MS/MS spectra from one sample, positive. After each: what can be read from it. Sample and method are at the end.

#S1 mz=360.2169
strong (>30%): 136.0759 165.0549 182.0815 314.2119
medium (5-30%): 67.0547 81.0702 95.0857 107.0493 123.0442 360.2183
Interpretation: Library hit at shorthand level: FA 12:2 amide of tyrosine | C21H29NO4 | [M+H]+. Class: N-acyl amide. It comes off at 5.6 min.
Peak formulas, by exact mass: 67.0547 = C5H7+; 81.0702 = C6H9+; 95.0857 = C7H11+; 107.0493 = C7H7O+; 123.0442 = C7H7O2+; 136.0759 = C8H10NO+; 165.0549 = C9H9O3+; 182.0815 = C9H12NO3+; 314.2119 = C20H28NO2+; 360.2183 = precursor

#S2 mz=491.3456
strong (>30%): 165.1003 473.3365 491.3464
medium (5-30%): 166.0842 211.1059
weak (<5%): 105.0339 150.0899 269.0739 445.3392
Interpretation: Ion C26H48N2NaO5+, likely [M+Na]+ of C26H48N2O5; structure open. Likely class: Carboxylic acids and derivatives. It comes off at 5.6 min.
Peak formulas, by exact mass: 105.0339 = C7H5O+; 150.0899 = C7H13NNaO+; 165.1003 = C7H14N2NaO+; 166.0842 = C7H13NNaO2+; 211.1059 = C8H16N2NaO3+; 473.3365 = C26H46N2NaO4+; 491.3464 = precursor

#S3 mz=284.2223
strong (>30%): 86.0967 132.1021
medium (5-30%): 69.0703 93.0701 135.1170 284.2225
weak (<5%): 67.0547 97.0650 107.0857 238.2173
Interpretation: Ion C16H30NO3+, likely [M+H]+ of C16H29NO3; structure open. Likely class: Carboxylic acids and derivatives. It comes off at 5.7 min.
Peak formulas, by exact mass: 69.0703 = C5H9+; 86.0967 = C5H12N+; 93.0701 = C7H9+; 107.0857 = C8H11+; 132.1021 = C6H14NO2+; 135.1170 = C10H15+; 238.2173 = C15H28NO+; 284.2225 = precursor

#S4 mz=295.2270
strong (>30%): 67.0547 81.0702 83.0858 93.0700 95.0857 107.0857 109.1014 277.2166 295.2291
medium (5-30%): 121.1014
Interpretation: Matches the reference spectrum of FA 18:3;O: C18H30O3, ion [M+H]+. The places of the oxygens and of any double bond are not determined. It comes off at 5.7 min.
Peak formulas, by exact mass: 67.0547 = C5H7+; 81.0702 = C6H9+; 83.0858 = C6H11+; 93.0700 = C7H9+; 95.0857 = C7H11+; 107.0857 = C8H11+; 109.1014 = C8H13+; 121.1014 = C9H13+; 277.2166 = C18H29O2+; 295.2291 = precursor

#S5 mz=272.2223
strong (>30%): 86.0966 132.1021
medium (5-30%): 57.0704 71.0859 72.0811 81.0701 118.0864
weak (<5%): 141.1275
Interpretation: Ion C15H30NO3+, likely [M+H]+ of C15H29NO3; structure open. Likely class: Carboxylic acids and derivatives. It comes off at 5.7 min.
Peak formulas, by exact mass: 57.0704 = C4H9+; 71.0859 = C5H11+; 72.0811 = C4H10N+; 81.0701 = C6H9+; 86.0966 = C5H12N+; 118.0864 = C5H12NO2+; 132.1021 = C6H14NO2+; 141.1275 = C9H17O+
Structure candidates for C15H29NO3 [M+H]+, most likely first: Leu-C9:0, CCCCCCCCC(=O)NC(CC(C)C)C(=O)O (in silico) (0.12); 4-methyl-2-(7-methyloctanoylamino)pentanoic acid, CC(C)CCCCCC(=O)NC(CC(C)C)C(=O)O (0.04); not listed (0.84)

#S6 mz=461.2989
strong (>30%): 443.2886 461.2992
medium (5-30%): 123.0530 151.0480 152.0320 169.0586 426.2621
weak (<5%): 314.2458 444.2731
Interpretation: Ion C24H42N2NaO5+, likely [M+Na]+ of C24H42N2O5; structure open. Likely class: Carboxylic acids and derivatives. It comes off at 5.7 min.
Peak formulas, by exact mass: 123.0530 = C4H8N2NaO+; 151.0480 = C5H8N2NaO2+; 152.0320 = C5H7NNaO3+; 169.0586 = C5H10N2NaO3+; 314.2458 = C19H33NNaO+; 443.2886 = C24H40N2NaO4+; 461.2992 = precursor

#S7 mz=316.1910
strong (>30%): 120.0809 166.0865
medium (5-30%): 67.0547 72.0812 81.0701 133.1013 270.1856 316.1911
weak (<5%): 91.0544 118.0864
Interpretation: Lipid FA 10:2 amide of phenylalanine (C19H25NO3, [M+H]+), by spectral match. It comes off at 5.7 min.
Peak formulas, by exact mass: 67.0547 = C5H7+; 72.0812 = C4H10N+; 81.0701 = C6H9+; 91.0544 = C7H7+; 118.0864 = C5H12NO2+; 120.0809 = C8H10N+; 133.1013 = C10H13+; 166.0865 = C9H12NO2+; 270.1856 = C18H24NO+; 316.1911 = precursor

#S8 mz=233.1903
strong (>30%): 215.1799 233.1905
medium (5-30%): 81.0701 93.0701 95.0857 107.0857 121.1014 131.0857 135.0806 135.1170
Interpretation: The ion is C16H25O+. It comes off at 5.7 min.
Peak formulas, by exact mass: 81.0701 = C6H9+; 93.0701 = C7H9+; 95.0857 = C7H11+; 107.0857 = C8H11+; 121.1014 = C9H13+; 131.0857 = C10H11+; 135.0806 = C9H11O+; 135.1170 = C10H15+; 215.1799 = C16H23+; 233.1905 = precursor

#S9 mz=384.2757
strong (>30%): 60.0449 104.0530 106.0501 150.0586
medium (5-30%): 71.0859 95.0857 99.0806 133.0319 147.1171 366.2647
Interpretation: Ion C21H38NO5+, likely [M+H]+ of C21H37NO5; structure open. It comes off at 5.7 min.
Peak formulas, by exact mass: 60.0449 = C2H6NO+; 71.0859 = C5H11+; 95.0857 = C7H11+; 99.0806 = C6H11O+; 106.0501 = C3H8NO3+; 147.1171 = C11H15+; 366.2647 = C21H36NO4+

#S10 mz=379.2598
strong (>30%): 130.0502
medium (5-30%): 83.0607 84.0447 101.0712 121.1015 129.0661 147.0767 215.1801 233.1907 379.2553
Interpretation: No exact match. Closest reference: FA 18:3 amide of glutamine ([M+H]+ 407.2904), shifted by -28.0313 (-C2H4). That gives C21H34N2O4 ([M+H]+). Probably C2H4 fewer (chain two carbons shorter); the site is not known. It comes off at 5.7 min.
Peak formulas, by exact mass: 83.0607 = C4H7N2+; 84.0447 = C4H6NO+; 101.0712 = C4H9N2O+; 121.1015 = C9H13+; 129.0661 = C5H9N2O2+; 130.0502 = C5H8NO3+; 147.0767 = C5H11N2O3+; 215.1801 = C16H23+; 233.1907 = C16H25O+; 379.2553 = precursor

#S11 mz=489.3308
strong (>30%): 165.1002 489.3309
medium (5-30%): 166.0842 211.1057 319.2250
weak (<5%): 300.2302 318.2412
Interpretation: Ion C26H46N2NaO5+, likely [M+Na]+ of C26H46N2O5; structure open. Likely class: Carboxylic acids and derivatives. It comes off at 5.7 min.
Peak formulas, by exact mass: 165.1002 = C7H14N2NaO+; 166.0842 = C7H13NNaO2+; 211.1057 = C8H16N2NaO3+; 300.2302 = C18H31NNaO+; 319.2250 = C18H32NaO3+; 489.3309 = precursor

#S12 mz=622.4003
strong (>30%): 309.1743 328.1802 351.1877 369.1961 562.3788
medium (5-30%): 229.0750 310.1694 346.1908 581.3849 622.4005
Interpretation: No annotation. It comes off at 5.8 min.

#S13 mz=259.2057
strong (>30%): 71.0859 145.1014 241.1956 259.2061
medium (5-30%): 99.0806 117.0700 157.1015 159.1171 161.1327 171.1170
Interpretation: The ion is C18H27O+. It comes off at 5.8 min.
Peak formulas, by exact mass: 71.0859 = C5H11+; 99.0806 = C6H11O+; 117.0700 = C9H9+; 145.1014 = C11H13+; 157.1015 = C12H13+; 159.1171 = C12H15+; 161.1327 = C12H17+; 171.1170 = C13H15+; 241.1956 = C18H25+; 259.2061 = precursor

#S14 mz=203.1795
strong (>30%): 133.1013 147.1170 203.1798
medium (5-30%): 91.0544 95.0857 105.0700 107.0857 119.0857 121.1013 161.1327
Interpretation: The ion is C15H23+. It comes off at 5.8 min.
Peak formulas, by exact mass: 91.0544 = C7H7+; 95.0857 = C7H11+; 105.0700 = C8H9+; 107.0857 = C8H11+; 119.0857 = C9H11+; 121.1013 = C9H13+; 133.1013 = C10H13+; 147.1170 = C11H15+; 161.1327 = C12H17+; 203.1798 = precursor

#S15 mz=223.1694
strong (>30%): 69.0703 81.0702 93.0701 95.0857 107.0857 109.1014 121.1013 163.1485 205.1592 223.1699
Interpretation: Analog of b-Caryophyllene oxide (C=C1CCC2OC2(C)CCC2C1CC2(C)C); mass difference +1.9793, +O -CH2. So [M+H]+ of C14H22O2. The scaffold is a hypothesis. It comes off at 5.8 min.
Peak formulas, by exact mass: 69.0703 = C5H9+; 81.0702 = C6H9+; 93.0701 = C7H9+; 95.0857 = C7H11+; 107.0857 = C8H11+; 109.1014 = C8H13+; 121.1013 = C9H13+; 163.1485 = C12H19+; 205.1592 = C14H21O+; 223.1699 = precursor

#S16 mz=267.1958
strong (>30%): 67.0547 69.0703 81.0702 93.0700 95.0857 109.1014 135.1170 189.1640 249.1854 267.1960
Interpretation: The ion is C16H27O3+. It comes off at 5.8 min.
Peak formulas, by exact mass: 67.0547 = C5H7+; 69.0703 = C5H9+; 81.0702 = C6H9+; 93.0700 = C7H9+; 95.0857 = C7H11+; 109.1014 = C8H13+; 135.1170 = C10H15+; 189.1640 = C14H21+; 249.1854 = C16H25O2+; 267.1960 = precursor

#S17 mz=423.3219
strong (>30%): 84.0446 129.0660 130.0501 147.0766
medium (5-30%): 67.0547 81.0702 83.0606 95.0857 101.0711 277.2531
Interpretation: Ion C24H43N2O4+, likely [M+H]+ of C24H42N2O4; structure open. Likely class: Carboxylic acids and derivatives. It comes off at 5.8 min.
Peak formulas, by exact mass: 67.0547 = C5H7+; 81.0702 = C6H9+; 83.0606 = C4H7N2+; 84.0446 = C4H6NO+; 95.0857 = C7H11+; 101.0711 = C4H9N2O+; 129.0660 = C5H9N2O2+; 130.0501 = C5H8NO3+; 147.0766 = C5H11N2O3+; 277.2531 = C19H33O+

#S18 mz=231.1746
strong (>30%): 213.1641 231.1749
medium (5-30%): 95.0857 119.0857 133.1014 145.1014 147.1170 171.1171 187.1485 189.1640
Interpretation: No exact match. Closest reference: 5-hydroxyculmorin, CC1(C)C(O)CCC2(C)C3C(O)CC2(C)C(O)C31 ([M+H-2H2O]+ 219.1743), shifted by +12.0000 (+C). That gives C16H23O+. It comes off at 5.8 min.
Peak formulas, by exact mass: 95.0857 = C7H11+; 119.0857 = C9H11+; 133.1014 = C10H13+; 145.1014 = C11H13+; 147.1170 = C11H15+; 171.1171 = C13H15+; 187.1485 = C14H19+; 189.1640 = C14H21+; 213.1641 = C16H21+; 231.1749 = precursor

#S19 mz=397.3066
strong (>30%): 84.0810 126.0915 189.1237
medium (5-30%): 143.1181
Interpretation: Ion C22H41N2O4+, likely [M+H]+ of C22H40N2O4; structure open. Likely class: Carboxylic acids and derivatives. It comes off at 5.8 min.
Peak formulas, by exact mass: 84.0810 = C5H10N+; 126.0915 = C7H12NO+; 143.1181 = C7H15N2O+; 189.1237 = C8H17N2O3+

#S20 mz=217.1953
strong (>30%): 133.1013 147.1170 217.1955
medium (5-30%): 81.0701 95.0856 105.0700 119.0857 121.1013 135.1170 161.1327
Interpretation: The ion is C16H25+. It comes off at 5.8 min.
Peak formulas, by exact mass: 81.0701 = C6H9+; 95.0856 = C7H11+; 105.0700 = C8H9+; 119.0857 = C9H11+; 121.1013 = C9H13+; 133.1013 = C10H13+; 135.1170 = C10H15+; 147.1170 = C11H15+; 161.1327 = C12H17+; 217.1955 = precursor

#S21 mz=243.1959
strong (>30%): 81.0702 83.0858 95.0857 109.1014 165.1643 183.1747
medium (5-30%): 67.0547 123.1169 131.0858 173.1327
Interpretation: The ion is C14H27O3+. It comes off at 5.8 min.
Peak formulas, by exact mass: 67.0547 = C5H7+; 81.0702 = C6H9+; 83.0858 = C6H11+; 95.0857 = C7H11+; 109.1014 = C8H13+; 123.1169 = C9H15+; 131.0858 = C10H11+; 165.1643 = C12H21+; 173.1327 = C13H17+; 183.1747 = C12H23O+
Structure candidates for C14H26O3 [M+H]+, most likely first: [(Z)-12-hydroxydodec-9-enyl] acetate, CC(=O)OCCCCCCCCC=CCCO (0.15); not listed (0.85)

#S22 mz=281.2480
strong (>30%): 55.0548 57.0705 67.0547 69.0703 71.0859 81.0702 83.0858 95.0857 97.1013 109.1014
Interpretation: The ion is C18H33O2+. Likely class: Fatty Acyls. It comes off at 5.8 min.
Peak formulas, by exact mass: 55.0548 = C4H7+; 57.0705 = C4H9+; 67.0547 = C5H7+; 69.0703 = C5H9+; 71.0859 = C5H11+; 81.0702 = C6H9+; 83.0858 = C6H11+; 95.0857 = C7H11+; 97.1013 = C7H13+; 109.1014 = C8H13+

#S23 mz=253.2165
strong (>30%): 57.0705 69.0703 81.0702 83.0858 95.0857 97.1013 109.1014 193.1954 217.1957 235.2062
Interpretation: The ion is C16H29O2+. Likely class: Fatty Acyls. It comes off at 5.9 min.
Peak formulas, by exact mass: 57.0705 = C4H9+; 69.0703 = C5H9+; 81.0702 = C6H9+; 83.0858 = C6H11+; 95.0857 = C7H11+; 97.1013 = C7H13+; 109.1014 = C8H13+; 193.1954 = C14H25+; 217.1957 = C16H25+; 235.2062 = C16H27O+

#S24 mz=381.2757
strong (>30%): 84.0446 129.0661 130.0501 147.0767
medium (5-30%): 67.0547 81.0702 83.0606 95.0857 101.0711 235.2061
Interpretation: The ion is C21H37N2O4+. It comes off at 5.9 min.
Peak formulas, by exact mass: 67.0547 = C5H7+; 81.0702 = C6H9+; 83.0606 = C4H7N2+; 84.0446 = C4H6NO+; 95.0857 = C7H11+; 101.0711 = C4H9N2O+; 129.0661 = C5H9N2O2+; 130.0501 = C5H8NO3+; 147.0767 = C5H11N2O3+; 235.2061 = C16H27O+

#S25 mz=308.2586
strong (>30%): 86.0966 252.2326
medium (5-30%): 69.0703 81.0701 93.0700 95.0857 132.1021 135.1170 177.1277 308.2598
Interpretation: The ion is C19H34NO2+. It comes off at 5.9 min.
Peak formulas, by exact mass: 69.0703 = C5H9+; 81.0701 = C6H9+; 86.0966 = C5H12N+; 93.0700 = C7H9+; 95.0857 = C7H11+; 132.1021 = C6H14NO2+; 135.1170 = C10H15+; 177.1277 = C12H17O+; 252.2326 = C16H30NO+; 308.2598 = precursor

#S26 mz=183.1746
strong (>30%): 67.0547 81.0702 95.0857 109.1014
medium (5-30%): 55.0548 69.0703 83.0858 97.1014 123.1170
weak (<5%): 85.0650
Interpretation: The ion is C12H23O+. It comes off at 5.9 min.
Peak formulas, by exact mass: 55.0548 = C4H7+; 67.0547 = C5H7+; 69.0703 = C5H9+; 81.0702 = C6H9+; 83.0858 = C6H11+; 85.0650 = C5H9O+; 95.0857 = C7H11+; 97.1014 = C7H13+; 109.1014 = C8H13+; 123.1170 = C9H15+

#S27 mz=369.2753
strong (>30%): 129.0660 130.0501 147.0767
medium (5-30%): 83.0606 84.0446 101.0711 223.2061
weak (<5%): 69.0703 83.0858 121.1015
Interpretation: Ion C20H37N2O4+, likely [M+H]+ of C20H36N2O4; structure open. Likely class: Carboxylic acids and derivatives. It comes off at 5.9 min.
Peak formulas, by exact mass: 69.0703 = C5H9+; 83.0606 = C4H7N2+; 84.0446 = C4H6NO+; 101.0711 = C4H9N2O+; 121.1015 = C9H13+; 129.0660 = C5H9N2O2+; 130.0501 = C5H8NO3+; 147.0767 = C5H11N2O3+; 223.2061 = C15H27O+

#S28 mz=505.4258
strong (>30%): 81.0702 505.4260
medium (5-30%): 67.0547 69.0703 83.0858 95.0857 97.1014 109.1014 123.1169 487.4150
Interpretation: The ion is C32H57O4+. It comes off at 5.9 min.
Peak formulas, by exact mass: 67.0547 = C5H7+; 69.0703 = C5H9+; 81.0702 = C6H9+; 83.0858 = C6H11+; 95.0857 = C7H11+; 97.1014 = C7H13+; 109.1014 = C8H13+; 123.1169 = C9H15+; 487.4150 = C32H55O3+; 505.4260 = precursor

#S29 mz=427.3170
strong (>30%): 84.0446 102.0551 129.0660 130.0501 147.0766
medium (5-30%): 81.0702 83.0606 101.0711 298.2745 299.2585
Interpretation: Ion C23H43N2O5+, likely [M+H]+ of C23H42N2O5; structure open. It comes off at 5.9 min.
Peak formulas, by exact mass: 81.0702 = C6H9+; 83.0606 = C4H7N2+; 84.0446 = C4H6NO+; 101.0711 = C4H9N2O+; 102.0551 = C4H8NO2+; 129.0660 = C5H9N2O2+; 130.0501 = C5H8NO3+; 147.0766 = C5H11N2O3+; 298.2745 = C18H36NO2+; 299.2585 = C18H35O3+

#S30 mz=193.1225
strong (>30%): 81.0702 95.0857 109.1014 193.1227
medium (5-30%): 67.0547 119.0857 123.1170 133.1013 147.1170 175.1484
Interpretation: The ion is C12H17O2+. It comes off at 5.9 min.
Peak formulas, by exact mass: 67.0547 = C5H7+; 81.0702 = C6H9+; 95.0857 = C7H11+; 109.1014 = C8H13+; 119.0857 = C9H11+; 123.1170 = C9H15+; 133.1013 = C10H13+; 147.1170 = C11H15+; 193.1227 = precursor

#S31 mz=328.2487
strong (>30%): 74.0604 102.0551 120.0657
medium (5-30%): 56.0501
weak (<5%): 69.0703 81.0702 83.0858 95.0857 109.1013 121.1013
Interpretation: Ion C18H34NO4+, likely [M+H]+ of C18H33NO4; structure open. Likely class: Carboxylic acids and derivatives. It comes off at 5.9 min.
Peak formulas, by exact mass: 56.0501 = C3H6N+; 74.0604 = C3H8NO+; 95.0857 = C7H11+; 102.0551 = C4H8NO2+; 109.1013 = C8H13+; 120.0657 = C4H10NO3+

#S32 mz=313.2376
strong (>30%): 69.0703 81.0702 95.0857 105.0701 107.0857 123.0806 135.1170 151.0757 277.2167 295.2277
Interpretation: Level 3: related to FA 18:2;O, with +O (+15.9949 Da). That gives C18H32O4 ([M+H]+). Probably an extra oxygen (hydroxylated or oxidized form); the site is not known. Treat the relationship as a lead only. It comes off at 5.9 min.
Peak formulas, by exact mass: 69.0703 = C5H9+; 81.0702 = C6H9+; 95.0857 = C7H11+; 105.0701 = C8H9+; 107.0857 = C8H11+; 123.0806 = C8H11O+; 135.1170 = C10H15+; 151.0757 = C9H11O2+; 277.2167 = C18H29O2+; 295.2277 = C18H31O3+

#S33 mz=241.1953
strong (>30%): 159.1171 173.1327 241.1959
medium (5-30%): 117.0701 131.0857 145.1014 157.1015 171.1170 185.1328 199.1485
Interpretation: The ion is C18H25+. It comes off at 5.9 min.
Peak formulas, by exact mass: 117.0701 = C9H9+; 131.0857 = C10H11+; 145.1014 = C11H13+; 157.1015 = C12H13+; 159.1171 = C12H15+; 171.1170 = C13H15+; 173.1327 = C13H17+; 185.1328 = C14H17+; 199.1485 = C15H19+; 241.1959 = precursor

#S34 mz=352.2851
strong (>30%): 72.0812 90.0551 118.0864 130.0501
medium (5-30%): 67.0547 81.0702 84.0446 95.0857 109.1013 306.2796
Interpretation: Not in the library, but it fragments like FA 15:2 amide of valine offset by +14.0157 = +CH2. That gives C21H37NO3 ([M+H]+). Treat the relationship as a lead only. It comes off at 6.0 min.
Peak formulas, by exact mass: 67.0547 = C5H7+; 72.0812 = C4H10N+; 81.0702 = C6H9+; 90.0551 = C3H8NO2+; 95.0857 = C7H11+; 109.1013 = C8H13+; 118.0864 = C5H12NO2+; 306.2796 = C20H36NO+

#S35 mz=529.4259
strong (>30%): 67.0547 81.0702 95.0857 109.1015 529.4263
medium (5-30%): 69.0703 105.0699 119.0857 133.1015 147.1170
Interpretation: The ion is C34H57O4+. It comes off at 6.0 min.
Peak formulas, by exact mass: 67.0547 = C5H7+; 69.0703 = C5H9+; 81.0702 = C6H9+; 95.0857 = C7H11+; 105.0699 = C8H9+; 109.1015 = C8H13+; 119.0857 = C9H11+; 133.1015 = C10H13+; 147.1170 = C11H15+; 529.4263 = precursor

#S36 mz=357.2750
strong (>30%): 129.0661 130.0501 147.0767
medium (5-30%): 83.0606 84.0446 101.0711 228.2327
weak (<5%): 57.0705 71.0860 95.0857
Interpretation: [M+H]+, C19H36N2O4, CCCCCCCCCCCCCC(=O)NC(CCC(N)=O)C(=O)O, Gln-C14:0 [level 2] Branching and double-bond position are not determined by this spectrum. It comes off at 6.0 min.
Peak formulas, by exact mass: 83.0606 = C4H7N2+; 84.0446 = C4H6NO+; 95.0857 = C7H11+; 101.0711 = C4H9N2O+; 129.0661 = C5H9N2O2+; 130.0501 = C5H8NO3+; 147.0767 = C5H11N2O3+; 228.2327 = C14H30NO+

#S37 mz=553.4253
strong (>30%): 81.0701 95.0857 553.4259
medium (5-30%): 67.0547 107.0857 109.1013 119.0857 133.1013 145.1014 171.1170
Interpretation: Ion formula probably C36H57O4+. It comes off at 6.0 min.
Peak formulas, by exact mass: 67.0547 = C5H7+; 81.0701 = C6H9+; 95.0857 = C7H11+; 107.0857 = C8H11+; 109.1013 = C8H13+; 119.0857 = C9H11+; 133.1013 = C10H13+; 145.1014 = C11H13+; 171.1170 = C13H15+; 553.4259 = precursor

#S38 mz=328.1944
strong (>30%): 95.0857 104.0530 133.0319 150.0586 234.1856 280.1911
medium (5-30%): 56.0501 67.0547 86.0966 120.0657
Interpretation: Ion C17H30NO3S+, likely [M+H]+ of C17H29NO3S; structure open. It comes off at 6.0 min.
Peak formulas, by exact mass: 56.0501 = C3H6N+; 67.0547 = C5H7+; 86.0966 = C5H12N+; 95.0857 = C7H11+; 104.0530 = C4H10NS+; 120.0657 = C4H10NO3+; 133.0319 = C5H9O2S+; 150.0586 = C5H12NO2S+; 234.1856 = C15H24NO+; 280.1911 = C16H26NO3+

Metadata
Source given for the study: Bacteria
Mass spectrometer: Q Exactive
Sample: strain: JB182
Data set: Cheese culture extracts 20190516
Keywords: cheese, bacteria, siderophore
